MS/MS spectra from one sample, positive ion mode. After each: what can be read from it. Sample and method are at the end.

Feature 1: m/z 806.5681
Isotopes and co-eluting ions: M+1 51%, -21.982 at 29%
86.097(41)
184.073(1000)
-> Lipid PC 38:6 (C46H80NO8P, [M+H]+); chains and positions are not fixed. tR 12.4 min. CE 25.
Assigned peaks: 86.097 C5H12N+; 184.073 C5H15NO4P+

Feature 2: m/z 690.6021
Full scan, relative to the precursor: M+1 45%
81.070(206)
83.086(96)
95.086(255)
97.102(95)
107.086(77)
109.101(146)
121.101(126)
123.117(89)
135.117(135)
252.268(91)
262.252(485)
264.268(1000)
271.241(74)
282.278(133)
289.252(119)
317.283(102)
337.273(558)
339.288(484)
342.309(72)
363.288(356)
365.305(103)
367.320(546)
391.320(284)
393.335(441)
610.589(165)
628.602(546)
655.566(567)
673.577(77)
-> Ion formula C43H80NO5+; adduct and structure open. Class: Glycerolipids. tR 12.4 min. CE 25.
Assigned peaks: 81.070 C6H9+; 83.086 C6H11+; 95.086 C7H11+; 97.102 C7H13+; 107.086 C8H11+; 109.101 C8H13+; 121.101 C9H13+; 123.117 C9H15+; 135.117 C10H15+; 262.252 C18H32N+; 264.268 C18H34N+; 271.241 C20H31+; 339.288 C21H39O3+; 363.288 C23H39O3+; 365.305 C23H41O3+; 391.320 C25H43O3+; 628.602 C42H78NO2+ loss of CH2O3; 655.566 C43H75O4+ loss of H2O + NH3; 673.577 C43H77O5+ loss of NH3

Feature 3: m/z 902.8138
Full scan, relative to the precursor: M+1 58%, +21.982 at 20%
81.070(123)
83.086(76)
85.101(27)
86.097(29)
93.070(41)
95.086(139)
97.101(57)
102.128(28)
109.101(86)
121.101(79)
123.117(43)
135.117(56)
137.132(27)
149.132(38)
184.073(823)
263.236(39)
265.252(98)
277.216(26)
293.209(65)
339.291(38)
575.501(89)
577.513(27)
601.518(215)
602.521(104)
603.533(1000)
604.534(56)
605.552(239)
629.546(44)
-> Level 3: TG 54:3 | C57H104O6 | [M+NH4]+. tR 12.4 min. CE 25.
Assigned peaks: 81.070 C6H9+; 83.086 C6H11+; 93.070 C7H9+; 95.086 C7H11+; 97.101 C7H13+; 109.101 C8H13+; 121.101 C9H13+; 123.117 C9H15+; 135.117 C10H15+; 265.252 C18H33O+; 601.518 C39H69O4+; 603.533 C39H71O4+; 605.552 C39H73O4+

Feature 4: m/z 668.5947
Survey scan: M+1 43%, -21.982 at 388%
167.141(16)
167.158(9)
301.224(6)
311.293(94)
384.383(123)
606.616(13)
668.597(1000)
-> Lipid Cer 42:3;O2 (C42H79NO3, [M+Na]+); chains and positions are not fixed. Another ion of the same compound would help confirm this. tR 12.4 min. CE 25.
Assigned peaks: 167.141 C9H20NaO+; 384.383 C24H50NO2+; 668.597 C42H79NNaO3+ (precursor)

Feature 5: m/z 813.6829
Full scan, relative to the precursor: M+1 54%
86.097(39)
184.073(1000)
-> Likely formula C47H93N2O6P ([M+H]+, ion C47H94N2O6P+). Class: Sphingolipids. tR 12.4 min. CE 25.
Assigned peaks: 184.073 C5H15NO4P+

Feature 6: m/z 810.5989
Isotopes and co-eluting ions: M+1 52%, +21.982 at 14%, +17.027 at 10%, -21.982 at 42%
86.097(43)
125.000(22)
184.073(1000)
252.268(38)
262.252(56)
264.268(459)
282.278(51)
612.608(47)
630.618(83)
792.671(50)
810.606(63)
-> phosphatidylcholine; PC 38:4; C46H84NO8P; [M+H]+. Only the total of carbons and double bonds is known. tR 12.4 min. CE 25.
Assigned peaks: 86.097 C5H12N+; 184.073 C5H15NO4P+; 262.252 C18H32N+; 264.268 C18H34N+; 612.608 C42H78NO+; 630.618 C42H80NO2+; 810.606 C46H85NO8P+ (precursor)

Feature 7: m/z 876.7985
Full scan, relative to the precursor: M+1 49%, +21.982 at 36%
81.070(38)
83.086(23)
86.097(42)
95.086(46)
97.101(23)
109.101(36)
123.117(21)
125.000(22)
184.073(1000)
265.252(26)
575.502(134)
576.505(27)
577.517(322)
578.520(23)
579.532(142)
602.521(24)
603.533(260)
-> triacylglycerol; TG 52:2; C55H102O6; [M+NH4]+. tR 12.4 min. CE 25.
Assigned peaks: 95.086 C7H11+; 575.502 C37H67O4+; 603.533 C39H71O4+

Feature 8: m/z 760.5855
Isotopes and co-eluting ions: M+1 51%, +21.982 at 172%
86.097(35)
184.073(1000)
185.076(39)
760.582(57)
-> Level 3: PC 34:1 | C42H82NO8P | [M+H]+. tR 12.4 min. CE 25.
Assigned peaks: 184.073 C5H15NO4P+; 760.582 C42H83NO8P+ (precursor)

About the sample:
Instrument: Thermo Q Exactive Plus Orbitrap
Method: positive mode, reversed phase C18
Run type: pooled QC
Sample: chromatography: Reversed phase; ACQUITY UPLC CSH C18 (100 x 2.1mm,1.7um); material: Liver
Project: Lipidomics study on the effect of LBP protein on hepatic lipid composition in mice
